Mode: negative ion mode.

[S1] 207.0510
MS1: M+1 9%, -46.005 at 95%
59.0136:26[C2H3O2- loss of C5H8O5] 70.8786:9 71.0136:13[C3H3O2- loss of C4H8O5] 73.0292:73[C3H5O2- loss of C4H6O5] 73.9458:21 74.9537:9 75.0085:100[C2H3O3- loss of C5H8O4] 89.0243:16[C3H5O3- loss of C4H6O4] 101.0242:19[C4H5O3- loss of C3H6O4] 101.9408:38 106.1247:8 107.9606:8 113.0412:9 116.8454:8 117.9358:28 118.9928:26 135.0296:95[C4H7O5- loss of C3H4O2] 145.9306:19 160.1465:11 161.0453:49[C6H9O5- loss of CH2O2] 162.9828:25 198.9512:8
Annotation: Ion formula C7H11O7-; adduct and structure open. Elutes at 384 s. Collision energy 35.

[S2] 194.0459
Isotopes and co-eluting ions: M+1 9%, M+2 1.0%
107.0374:100[C6H5NO-•] 108.0452:8[C6H6NO- loss of C3H2O3] 150.0557:83[C8H8NO2- loss of CO2] 194.0457:20[C9H8NO4- precursor]
Annotation: C9H9NO4, seen as [M-H]-; assigned to N-Acetyl Mesalazine, CC(=O)Nc1ccc(O)c(C(=O)O)c1. Class: Benzene and substituted derivatives. Elutes at 385 s. Collision energy 35.
Structure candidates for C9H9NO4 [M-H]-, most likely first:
  N-Acetyl Mesalazine, CC(=O)Nc1ccc(O)c(C(=O)O)c1, p=0.96
  other, p=0.04

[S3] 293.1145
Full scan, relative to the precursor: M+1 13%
56.9433:20 89.0242:35[C3H5O3-] 127.0509:38[C5H7N2O2- loss of C9H10O3] 128.0349:100[C5H6NO3- loss of C9H11NO2] 164.0716:41[C9H10NO2- loss of C5H7NO3] 169.9371:19
Annotation: Ion formula C14H17N2O5-; adduct and structure open. Class: Carboxylic acids and derivatives. Elutes at 386 s. Collision energy 35.

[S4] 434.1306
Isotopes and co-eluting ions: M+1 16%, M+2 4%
87.0085:100[C3H3O3-] 98.0608:10[C5H8NO-] 170.0455:6[C7H8NO4-]
Annotation: Best ion formula, uncertain: C17H24NO12-. Elutes at 386 s. Collision energy 35.
Structure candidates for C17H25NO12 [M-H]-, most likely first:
  CC(=O)NC1C(O)CC(O)(C(=O)O)OC1C(OC(C)=O)C(COC(C)=O)OC(C)=O, p=0.33
  other, p=0.67

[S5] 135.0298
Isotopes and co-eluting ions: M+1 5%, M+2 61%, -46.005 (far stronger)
75.0086:9[C2H3O3- loss of C2H4O2] 89.0241:100[C3H5O3- loss of CH2O2] 92.0252:5
Annotation: Ion formula C4H7O5-; adduct and structure open. Elutes at 386 s. Collision energy 35.

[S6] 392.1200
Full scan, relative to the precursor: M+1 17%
87.0085:100[C3H3O3-] 98.0609:11[C5H8NO-] 170.0456:11[C7H8NO4-] 277.9984:5
Annotation: Ion C15H22NO11-, likely [M-H]- of C15H23NO11; structure open. Elutes at 389 s. Collision energy 35.
Structure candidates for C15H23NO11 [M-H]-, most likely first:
  CC(=O)NC1C(O)CC(O)(C(=O)O)OC1C(O)C(COC(C)=O)OC(C)=O, p=0.18
  CC(=O)NC1C(O)CC(O)(C(=O)O)OC1C(OC(C)=O)C(O)COC(C)=O, p=0.12
  CC(=O)NC(C(O)CC(=O)C(=O)O)C(O)C(OC(C)=O)C(O)COC(C)=O, p=0.03
  other, p=0.67

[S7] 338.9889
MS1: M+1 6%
78.9588:43[O3P-] 96.9693:100[H2O4P-] 241.0111:8[C6H10O8P- loss of H3PO4] 249.9814:12 293.9712:10 295.1941:5
Annotation: Ion C6H13O12P2-, likely [M-H]- of C6H14O12P2; structure open. Class: Organooxygen compounds. Elutes at 390 s. Collision energy 35.
Structure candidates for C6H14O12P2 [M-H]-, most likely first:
  1,6-di-O-phosphono-fructose, O=C(COP(=O)(O)O)C(O)C(O)C(O)COP(=O)(O)O, p=0.30
  Fructose 2,6-bisphosphate, O=P(O)(O)OCC1OC(CO)(OP(=O)(O)O)C(O)C1O, p=0.20
  Fosfructose, O=P(O)(O)OCC1OC(O)(COP(=O)(O)O)C(O)C1O, p=0.07
  O=P(O)(O)OCC1OC(O)C(O)C(OP(=O)(O)O)C1O, p=0.07
  O=P(O)(O)OCC1OC(O)(CO)C(OP(=O)(O)O)C1O, p=0.07
  other, p=0.29

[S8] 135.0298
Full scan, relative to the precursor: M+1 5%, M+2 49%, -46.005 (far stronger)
59.0136:4[C2H3O2- loss of C2H4O3] 75.0085:10[C2H3O3- loss of C2H4O2] 89.0241:100[C3H5O3- loss of CH2O2] 92.0252:4
Annotation: Ion formula C4H7O5-; adduct and structure open. Elutes at 391 s. Collision energy 35.

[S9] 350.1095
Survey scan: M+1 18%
87.0085:100[C3H3O3-] 98.0610:10[C5H8NO-] 170.0454:10[C7H8NO4- loss of C6H12O6] 309.6635:5
Annotation: Ion C13H20NO10-, likely [M-H]- of C13H21NO10; structure open. Elutes at 391 s. Collision energy 35.
Structure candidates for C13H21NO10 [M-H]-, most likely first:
  N-Acetyl-9-O-acetylneuraminic acid, CC(=O)NC1C(O)CC(O)(C(=O)O)OC1C(O)C(O)COC(C)=O, p=0.47
  7-O-Acetyl-N-acetylneuraminic acid, CC(=O)NC1C(O)CC(O)(C(=O)O)OC1C(OC(C)=O)C(O)CO, p=0.10
  CC(=O)NC(C(O)CC(=O)C(=O)O)C(O)C(O)C(O)COC(C)=O, p=0.05
  CC(=O)NC1C(O)CC(O)(C(=O)O)OC1C(O)C(CO)OC(C)=O, p=0.04
  CC(=O)NC1C(OC(C)=O)CC(O)(C(=O)O)OC1C(O)C(O)CO, p=0.03
  other, p=0.31

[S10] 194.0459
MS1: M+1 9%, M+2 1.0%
107.0374:99[C6H5NO-•] 108.0452:8[C6H6NO- loss of C3H2O3] 150.0557:100[C8H8NO2- loss of CO2] 194.0456:26[C9H8NO4- precursor]
Annotation: Ion formula C9H8NO4-; adduct and structure open. Class: Benzene and substituted derivatives. Elutes at 392 s. Collision energy 35.

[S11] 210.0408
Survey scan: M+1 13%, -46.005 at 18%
67.9567:9 76.0043:9[CH2NO3- loss of C8H6O2] 92.9439:8 112.0983:10 119.9311:15 124.0180:10 124.0401:100[C6H6NO2- loss of C3H2O3] 150.0192:19[C7H4NO3- loss of C2H4O2] 166.0508:16[C8H8NO3- loss of CO2] 174.9746:11 192.0297:12[C9H6NO4- loss of H2O] 210.0406:26[C9H8NO5- precursor]
Annotation: Ion formula C9H8NO5-; adduct and structure open. Class: Benzene and substituted derivatives. Elutes at 393 s. Collision energy 35.

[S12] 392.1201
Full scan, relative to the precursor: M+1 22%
87.0085:100[C3H3O3-] 98.0609:14[C5H8NO-] 104.9421:4 111.9629:4 170.0458:11[C7H8NO4-] 277.9981:5 317.7010:5
Annotation: Ion C15H22NO11-, likely [M-H]- of C15H23NO11; structure open. Class: Organooxygen compounds. Elutes at 395 s. Collision energy 35.
Structure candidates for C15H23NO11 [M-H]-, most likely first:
  CC(=O)NC1C(O)CC(O)(C(=O)O)OC1C(O)C(COC(C)=O)OC(C)=O, p=0.18
  CC(=O)NC1C(O)CC(O)(C(=O)O)OC1C(OC(C)=O)C(O)COC(C)=O, p=0.12
  CC(=O)NC(C(O)CC(=O)C(=O)O)C(O)C(OC(C)=O)C(O)COC(C)=O, p=0.03
  other, p=0.67

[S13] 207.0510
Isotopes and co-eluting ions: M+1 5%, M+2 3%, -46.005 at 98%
51.9342:7 58.0480:6 59.0136:51[C2H3O2- loss of C5H8O5] 59.0662:6 71.0136:14[C3H3O2- loss of C4H8O5] 73.0292:56[C3H5O2- loss of C4H6O5] 73.9458:19 75.0029:16 75.0085:71[C2H3O3- loss of C5H8O4] 89.0244:9[C3H5O3- loss of C4H6O4] 91.8652:6 101.0241:17[C4H5O3- loss of C3H6O4] 101.9408:24 117.9356:12 118.9928:20 135.0296:100[C4H7O5- loss of C3H4O2] 145.9304:9 149.9655:9 149.9739:12 149.9816:16 149.9898:15 149.9978:12 150.0066:7 150.0142:7 161.0455:37[C6H9O5- loss of CH2O2] 162.9826:24
Annotation: Ion formula C7H11O7-; adduct and structure open. Elutes at 395 s. Collision energy 35.

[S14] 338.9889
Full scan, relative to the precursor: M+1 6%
55.9230:4 78.9588:55[O3P-] 96.9693:100[H2O4P-] 187.2426:7 206.9408:5 241.0116:10[C6H10O8P- loss of H3PO4] 249.9805:16 293.9705:9 312.8593:5 338.9879:5[C6H13O12P2- precursor]
Annotation: Ion C6H13O12P2-, likely [M-H]- of C6H14O12P2; structure open. Class: Organooxygen compounds. Elutes at 396 s. Collision energy 35.
Structure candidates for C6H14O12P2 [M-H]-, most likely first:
  1,6-di-O-phosphono-fructose, O=C(COP(=O)(O)O)C(O)C(O)C(O)COP(=O)(O)O, p=0.30
  Fructose 2,6-bisphosphate, O=P(O)(O)OCC1OC(CO)(OP(=O)(O)O)C(O)C1O, p=0.20
  Fosfructose, O=P(O)(O)OCC1OC(O)(COP(=O)(O)O)C(O)C1O, p=0.07
  O=P(O)(O)OCC1OC(O)C(O)C(OP(=O)(O)O)C1O, p=0.07
  O=P(O)(O)OCC1OC(O)(CO)C(OP(=O)(O)O)C1O, p=0.07
  other, p=0.29

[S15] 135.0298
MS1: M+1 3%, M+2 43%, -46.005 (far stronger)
75.0086:15[C2H3O3- loss of C2H4O2] 89.0241:100[C3H5O3- loss of CH2O2] 135.0310:6[C4H7O5- precursor]
Annotation: Ion formula C4H7O5-; adduct and structure open. Elutes at 397 s. Collision energy 35.

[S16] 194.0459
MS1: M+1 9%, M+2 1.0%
107.0374:100[C6H5NO-•] 108.0452:8[C6H6NO- loss of C3H2O3] 150.0558:94[C8H8NO2- loss of CO2] 194.0457:23[C9H8NO4- precursor]
Annotation: Ion formula C9H8NO4-; adduct and structure open. Elutes at 397 s. Collision energy 35.

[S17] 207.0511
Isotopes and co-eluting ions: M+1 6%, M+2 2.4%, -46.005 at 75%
59.0135:41[C2H3O2- loss of C5H8O5] 71.0137:11[C3H3O2- loss of C4H8O5] 73.0292:78[C3H5O2- loss of C4H6O5] 73.9457:17 75.0030:17 75.0084:85[C2H3O3- loss of C5H8O4] 85.0291:10[C4H5O2- loss of C3H6O5] 89.0241:17[C3H5O3- loss of C4H6O4] 90.0000:10 101.0240:23[C4H5O3- loss of C3H6O4] 101.9405:39 117.9356:16 118.9928:22 135.0297:100[C4H7O5- loss of C3H4O2] 161.0454:32[C6H9O5- loss of CH2O2] 162.9829:22
Annotation: Ion formula C7H11O7-; adduct and structure open. Elutes at 400 s. Collision energy 35.

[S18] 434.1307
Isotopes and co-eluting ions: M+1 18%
87.0085:100[C3H3O3-] 98.0609:11[C5H8NO-] 170.0454:6[C7H8NO4-]
Annotation: Best ion formula, uncertain: C17H24NO12-. Elutes at 402 s. Collision energy 35.
Structure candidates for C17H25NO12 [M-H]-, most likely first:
  CC(=O)NC1C(O)CC(O)(C(=O)O)OC1C(OC(C)=O)C(COC(C)=O)OC(C)=O, p=0.33
  other, p=0.67

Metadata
Sample origin: Homo sapiens
Mass spectrometer: Thermo Fusion Tribrid Orbitrap
Study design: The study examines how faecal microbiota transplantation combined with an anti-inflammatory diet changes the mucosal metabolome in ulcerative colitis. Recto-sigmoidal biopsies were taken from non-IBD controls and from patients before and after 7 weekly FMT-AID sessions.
Sample: material: colon biopsy; treatment: before FMT-AID; clinical group: ulcerative colitis; sample source: Biopsy; chromatography: Reversed phase; ACQUITY UPLC CSH C18 (100 x 1 mm, 1.7 um)
Dataset: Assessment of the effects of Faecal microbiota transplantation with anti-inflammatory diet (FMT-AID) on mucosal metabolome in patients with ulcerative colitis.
